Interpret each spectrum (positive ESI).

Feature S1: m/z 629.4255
(72.081; 6) "C4H10N+"
(86.097; 100) "C5H12N+"
(87.100; 5)
(157.134; 50) "C8H17N2O+"
(185.129; 40) "C9H17N2O2+"
(187.145; 31) "C9H19N2O2+"
(197.129; 15) "C10H17N2O2+"
(215.139; 26) "C10H19N2O3+"
(231.171; 8) "C11H23N2O3+"
(268.166; 5) "C13H22N3O3+"
(298.213; 8) "C15H28N3O3+"
(310.213; 9) "C16H28N3O3+"
(381.250; 17)
(399.261; 11) "C19H35N4O5+"
Result: Likely formula C30H56N6O8 ([M+H]+, ion C30H57N6O8+). (p = 0.98). Retention 181 s.

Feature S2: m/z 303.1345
(81.070; 6) "C6H9+"
(121.102; 4) "C9H13+"
(124.076; 23) "C7H10NO+"
(138.092; 5) "C8H12NO+"
(180.102; 100) "C10H14NO2+"
(181.106; 10)
(229.134; 5) "C14H17N2O+"
(243.113; 7) "C14H15N2O2+"
(257.129; 28) "C15H17N2O2+"
(258.132; 4)
(259.145; 4) "C15H19N2O2+"
(285.124; 26) "C16H17N2O3+"
(286.127; 5)
(303.135; 5) "precursor"
Result: Composition C16H19N2O4+; not identified further. (p = 0.99). Retention 181 s.

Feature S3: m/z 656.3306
(74.060; 10) "C3H8NO+"
(86.097; 38) "C5H12N+"
(120.081; 100) "C8H10N+"
(121.085; 7)
(136.076; 17) "C8H10NO+"
(166.087; 8) "C9H12NO2+"
(186.092; 7) "C12H12NO+"
(187.145; 55) "C9H19N2O2+"
(213.088; 9) "C9H13N2O4+"
(215.139; 27) "C10H19N2O3+"
(249.124; 38) "C13H17N2O3+"
(277.119; 41) "C14H17N2O4+"
(360.156; 25) "C18H22N3O5+"
(378.167; 22) "C18H24N3O6+"
Result: Likely formula C33H45N5O9 ([M+H]+, ion C33H46N5O9+). Likely class: Carboxylic acids and derivatives. (p = 1.00). Retention 182 s.
Possible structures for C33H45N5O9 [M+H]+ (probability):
- CCC(C)C(NC(=O)C(NC(=O)C(CCC(=O)O)NC(=O)C(N)Cc1ccccc1)C(C)O)C(=O)NC(Cc1ccccc1)C(=O)O (in silico): 0.07
- CC(C)CC(NC(=O)C(NC(=O)C(CCC(=O)O)NC(=O)C(N)Cc1ccccc1)C(C)O)C(=O)NC(Cc1ccccc1)C(=O)O (in silico): 0.06
- something else: 0.87

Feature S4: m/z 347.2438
(67.055; 24) "C5H7+"
(81.070; 48) "C6H9+"
(93.070; 33) "C7H9+"
(95.086; 38) "C7H11+"
(105.070; 31) "C8H9+"
(107.086; 39) "C8H11+"
(119.086; 26) "C9H11+"
(121.102; 49) "C9H13+"
(145.102; 29) "C11H13+"
(163.112; 100) "C11H15O+"
(191.107; 42)
(209.118; 81)
(275.201; 39) "C18H27O2+"
(293.212; 27) "C18H29O3+"
Result: Likely formula C18H34O6 ([M+H]+, ion C18H35O6+). (p = 0.93). Retention 184 s.

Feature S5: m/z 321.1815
(55.055; 11) "C4H7+"
(83.086; 23) "C6H11+"
(108.081; 65) "C7H10N+"
(126.092; 44) "C7H12NO+"
(128.107; 11) "C7H14NO+"
(136.076; 22) "C8H10NO+"
(150.092; 88) "C9H12NO+"
(168.102; 100) "C9H14NO2+"
(169.106; 10)
(178.087; 63) "C10H12NO2+"
(196.098; 30) "C10H14NO3+"
(275.176; 34) "C16H23N2O2+"
(303.171; 29) "C17H23N2O3+"
(321.182; 9) "precursor"
Result: Likely formula C17H24N2O4 ([M+H]+, ion C17H25N2O4+). (p = 0.91). Retention 185 s.

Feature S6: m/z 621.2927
(140.071; 75) "C7H10NO2+"
(148.076; 67) "C9H10NO+"
(164.071; 69) "C9H10NO2+"
(166.087; 100) "C9H12NO2+"
(287.139; 48) "C16H19N2O3+"
(297.124; 36) "C17H17N2O3+"
(311.139; 98) "C18H19N2O3+"
(312.145; 33)
(313.155; 67) "C18H21N2O3+"
(337.119; 42) "C19H17N2O4+"
(339.134; 50) "C19H19N2O4+"
(436.224; 30) "C25H30N3O4+"
(452.219; 48) "C25H30N3O5+"
(462.203; 32) "C26H28N3O5+"
Result: Likely formula C33H40N4O8 ([M+H]+, ion C33H41N4O8+). (p = 0.98). Retention 187 s.

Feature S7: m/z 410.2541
(60.081; 21) "C3H10N+"
(81.070; 7) "C6H9+"
(85.029; 100) "C4H5O2+"
(95.086; 7) "C7H11+"
(123.044; 34) "C7H7O2+"
(147.045; 10) "C9H7O2+"
(149.060; 11) "C9H9O2+"
(163.076; 13) "C10H11O2+"
(177.055; 26) "C10H9O3+"
(189.113; 9) "C9H17O4+"
(249.149; 37) "C15H21O3+"
(277.217; 8) "C18H29O2+"
(351.181; 8) "C19H27O6+"
(410.254; 68) "precursor"
Result: Lipid: CAR 15:4;O2 (C22H35NO6, [M+H]+). Retention 191 s.

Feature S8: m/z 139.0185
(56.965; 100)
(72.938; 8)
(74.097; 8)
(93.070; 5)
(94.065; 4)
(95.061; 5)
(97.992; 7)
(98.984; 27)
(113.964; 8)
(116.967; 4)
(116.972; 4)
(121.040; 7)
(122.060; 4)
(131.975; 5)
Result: Unknown. Retention 199 s.

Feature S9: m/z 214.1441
(70.066; 8) "C4H8N+"
(86.097; 13) "C5H12N+"
(90.903; 5)
(126.128; 45) "C8H16N+"
(131.930; 18)
(141.001; 9)
(149.941; 37)
(150.128; 10) "C10H16N+"
(151.937; 9)
(168.139; 100) "C10H18NO+"
(169.142; 13)
(172.134; 39) "C9H18NO2+"
(172.957; 7)
(214.144; 76) "precursor"
Result: Likely formula C11H19NO3 ([M+H]+, ion C11H20NO3+). (p = 0.93). Retention 200 s.
Possible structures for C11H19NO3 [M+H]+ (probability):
- 4-methyl-2-[[(Z)-4-oxopent-2-en-2-yl]amino]pentanoic acid, CC(=O)C=C(C)NC(CC(C)C)C(=O)O: 0.30
- something else: 0.70

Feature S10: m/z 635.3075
(70.066; 22) "C4H8N+"
(86.097; 53) "C5H12N+"
(140.071; 35) "C7H10NO2+"
(148.076; 30) "C9H10NO+"
(166.087; 38) "C9H12NO2+"
(297.124; 62) "C17H17N2O3+"
(337.119; 100) "C19H17N2O4+"
(338.125; 44) "C16H20NO7+"
(339.134; 93) "C19H19N2O4+"
(340.138; 23)
(371.161; 33) "C20H23N2O5+"
(462.203; 57) "C26H28N3O5+"
(478.198; 26) "C26H28N3O6+"
(603.282; 21) "C33H39N4O7+"
Result: Likely formula C34H42N4O8 ([M+H]+, ion C34H43N4O8+). Likely class: Tetrapyrroles and derivatives. (p = 0.91). Retention 200 s.
Possible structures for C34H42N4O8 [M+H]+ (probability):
- CCC1=C(C)C(Cc2[nH]c(C3c4[nH]c(CC5NC(=O)C(C)=C5CCO)c(C)c4C(=O)C3C(=O)OC)c(CCC(=O)O)c2C)NC1=O (in silico): 0.12
- something else: 0.88

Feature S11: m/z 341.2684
(69.070; 19) "C5H9+"
(81.070; 31) "C6H9+"
(83.086; 14) "C6H11+"
(93.070; 25) "C7H9+"
(95.049; 29) "C6H7O+"
(95.086; 27) "C7H11+"
(107.086; 16) "C8H11+"
(109.065; 100) "C7H9O+"
(109.102; 21) "C8H13+"
(111.081; 15) "C7H11O+"
(121.102; 25) "C9H13+"
(123.117; 13) "C9H15+"
(139.112; 13) "C9H15O+"
(149.133; 12) "C11H17+"
Result: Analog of FA 18:1;O2; mass difference +26.0157, +C2H2. Ion C20H37O4+, neutral C20H36O4. The formula is firmer than the structure. Retention 201 s.

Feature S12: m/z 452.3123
(83.061; 6) "C4H7N2+"
(95.061; 12) "C5H7N2+"
(110.072; 83) "C5H8N3+"
(111.075; 4)
(112.087; 9) "C5H10N3+"
(156.077; 39) "C6H10N3O2+"
(406.307; 18) "C23H40N3O3+"
(407.311; 5)
(408.322; 3)
(452.313; 100) "precursor"
Result: Likely formula C24H41N3O5 ([M+H]+, ion C24H42N3O5+). (p = 0.91). Retention 202 s.
Possible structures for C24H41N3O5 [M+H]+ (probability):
- O=C(O)CCCCCCCCCCCCCCCCC(=O)NC(Cc1cnc[nH]1)C(=O)O (in silico): 0.09
- O=C(CCCCCCCC1OC1CCCCCCCCO)NC(Cc1cnc[nH]1)C(=O)O (in silico): 0.05
- something else: 0.86

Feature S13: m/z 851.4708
(70.066; 61) "C4H8N+"
(86.097; 43) "C5H12N+"
(120.081; 66) "C8H10N+"
(141.103; 40) "C7H13N2O+"
(157.134; 8) "C8H17N2O+"
(169.098; 100) "C8H13N2O2+"
(207.113; 8) "C11H15N2O2+"
(217.098; 13) "C12H13N2O2+"
(245.186; 16) "C12H25N2O3+"
(274.119; 18) "C14H16N3O3+"
(282.182; 25) "C14H24N3O3+"
(292.130; 8) "C14H18N3O4+"
(413.276; 30)
(414.280; 9)
Result: Composition C43H63N8O10+; not identified further. (p = 0.90). Retention 203 s.

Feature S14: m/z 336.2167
(69.070; 14) "C5H9+"
(81.070; 20) "C6H9+"
(85.029; 100) "C4H5O2+"
(93.070; 15) "C7H9+"
(95.086; 14) "C7H11+"
(105.070; 17) "C8H9+"
(107.086; 14) "C8H11+"
(109.102; 15) "C8H13+"
(119.086; 12) "C9H11+"
(121.102; 16) "C9H13+"
(123.117; 13) "C9H15+"
(147.117; 31) "C11H15+"
(319.227; 11)
(336.217; 40) "precursor"
Result: Composition C19H30NO4+; not identified further. (p = 0.99). Retention 203 s.

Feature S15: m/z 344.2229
(55.055; 11) "C4H7+"
(67.055; 8) "C5H7+"
(81.070; 11) "C6H9+"
(93.070; 8) "C7H9+"
(95.086; 12) "C7H11+"
(101.060; 14) "C5H9O2+"
(109.102; 7) "C8H13+"
(119.086; 7) "C9H11+"
(121.102; 7) "C9H13+"
(133.102; 6) "C10H13+"
(220.097; 10) "C12H14NO3+"
(235.121; 13) "C13H17NO3+•"
(244.170; 29) "C16H22NO+"
(344.223; 100) "precursor"
Result: Formula only (level 4): C21H29NO3, [M+H]+. Retention 203 s.

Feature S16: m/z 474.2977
(81.070; 11) "C6H9+"
(84.081; 8) "C5H10N+"
(86.097; 13) "C5H12N+"
(93.070; 9) "C7H9+"
(95.061; 12) "C5H7N2+"
(95.086; 10) "C7H11+"
(105.070; 8) "C8H9+"
(107.086; 8) "C8H11+"
(110.072; 100) "C5H8N3+"
(112.087; 10) "C5H10N3+"
(156.077; 38) "C6H10N3O2+"
(162.113; 8) "C7H16NO3+"
(428.291; 21) "C25H38N3O3+"
(474.297; 99) "precursor"
Result: Composition C26H40N3O5+; not identified further. (p = 0.97). Retention 205 s.

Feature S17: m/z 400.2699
(60.081; 22) "C3H10N+"
(67.055; 8) "C5H7+"
(69.070; 12) "C5H9+"
(81.070; 14) "C6H9+"
(85.029; 37) "C4H5O2+"
(93.070; 9) "C7H9+"
(95.086; 18) "C7H11+"
(119.086; 11) "C9H11+"
(135.117; 16) "C10H15+"
(153.128; 9) "C10H17O+"
(161.133; 17) "C12H17+"
(179.144; 10) "C12H19O+"
(197.154; 8) "C12H21O2+"
(400.270; 100) "precursor"
Result: Level 3: CAR 14:2;O2 | C21H37NO6 | [M+H]+. Retention 205 s.

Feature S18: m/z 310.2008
(60.081; 6) "C3H10N+"
(67.055; 5) "C5H7+"
(79.055; 7) "C6H7+"
(81.070; 7) "C6H9+"
(85.029; 100) "C4H5O2+"
(93.070; 13) "C7H9+"
(95.086; 5) "C7H11+"
(121.102; 15) "C9H13+"
(131.086; 5) "C10H11+"
(149.097; 7) "C10H13O+"
(167.107; 11) "C10H15O2+"
(251.128; 26) "C14H19O4+"
(252.131; 5)
(310.201; 22) "precursor"
Result: CAR 10:3, C17H27NO4, [M+H]+; acylcarnitine by its class-specific fragments. Retention 206 s.

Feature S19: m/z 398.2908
(60.081; 31) "C3H10N+"
(69.070; 13) "C5H9+"
(81.070; 23) "C6H9+"
(85.029; 100) "C4H5O2+"
(85.065; 13) "C5H9O+"
(93.070; 11) "C7H9+"
(95.086; 31) "C7H11+"
(107.086; 17) "C8H11+"
(109.102; 34) "C8H13+"
(121.102; 26) "C9H13+"
(123.117; 11) "C9H15+"
(135.117; 13) "C10H15+"
(380.280; 31) "C22H38NO4+"
(398.291; 76) "precursor"
Result: Lipid: CAR 15:2;O (C22H39NO5, [M+H]+). Retention 208 s.

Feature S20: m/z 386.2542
(67.055; 40) "C5H7+"
(79.055; 35) "C6H7+"
(81.070; 77) "C6H9+"
(85.029; 100) "C4H5O2+"
(91.054; 38) "C7H7+"
(93.070; 59) "C7H9+"
(95.086; 56) "C7H11+"
(105.070; 47) "C8H9+"
(107.086; 49) "C8H11+"
(119.086; 42) "C9H11+"
(121.102; 44) "C9H13+"
(131.086; 38) "C10H11+"
(133.102; 53) "C10H13+"
(200.165; 93) "C11H22NO2+"
Result: Level 3: CAR 13:2;O2 | C20H35NO6 | [M+H]+. Retention 210 s.

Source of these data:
Species: Mus musculus
Instrument: Q-Exactive
Study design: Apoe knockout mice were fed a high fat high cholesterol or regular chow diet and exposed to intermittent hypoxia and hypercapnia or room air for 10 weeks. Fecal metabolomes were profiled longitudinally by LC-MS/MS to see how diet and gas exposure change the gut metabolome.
Genotype: Apoe knockout
Material: feces
Dataset: ApoEKO IHC mousegut
